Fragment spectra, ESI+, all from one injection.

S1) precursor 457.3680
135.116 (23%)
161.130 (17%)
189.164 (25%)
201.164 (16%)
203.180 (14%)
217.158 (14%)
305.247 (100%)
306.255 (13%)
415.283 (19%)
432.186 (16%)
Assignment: Composition C30H49O3+; not identified further. (p = 0.99). Retention 5.9 min.
Peak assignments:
- m/z 306.255 C20H34O2+•
- m/z 305.247 C20H33O2+
- m/z 217.158 C15H21O+
- m/z 203.180 C15H23+
- m/z 189.164 C14H21+
- m/z 135.116 C10H15+

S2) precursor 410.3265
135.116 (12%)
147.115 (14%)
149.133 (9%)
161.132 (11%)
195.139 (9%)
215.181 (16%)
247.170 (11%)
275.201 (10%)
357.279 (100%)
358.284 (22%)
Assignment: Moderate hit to Deoxycholic acid, C12CCC(C(C)CCC(=O)O)C1(C)C(O)CC1C2CCC2CC(O)CCC21C; C24H40O4 as [M+NH4]+. The formula is firmer than the structure. Alternative with the same formula: ChenoDeoxyCholic acid (CC(CCC(=O)O)C1CCC2C3C(O)CC4CC(O)CCC4(C)C3CCC12C). Retention 6.0 min.
Peak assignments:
- m/z 357.279 C24H37O2+ (loss of 2 H2O + NH3)
- m/z 161.132 C12H17+
- m/z 149.133 C11H17+
- m/z 135.116 C10H15+

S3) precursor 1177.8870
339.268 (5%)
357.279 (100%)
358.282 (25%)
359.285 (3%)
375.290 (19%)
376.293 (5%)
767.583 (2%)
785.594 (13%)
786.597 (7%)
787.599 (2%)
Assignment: Unknown. Retention 6.0 min.

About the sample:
Sample origin: Homo sapiens
Mass spectrometer: maXis
Preparation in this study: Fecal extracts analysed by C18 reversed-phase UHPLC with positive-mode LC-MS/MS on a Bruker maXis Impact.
Sample metadata: method: C18 RP-UHPLC, positive mode, Bruker maXis Impact; material: feces; treatment: ketone supplementation with ketogenic diet; time: post supplementation
Dataset: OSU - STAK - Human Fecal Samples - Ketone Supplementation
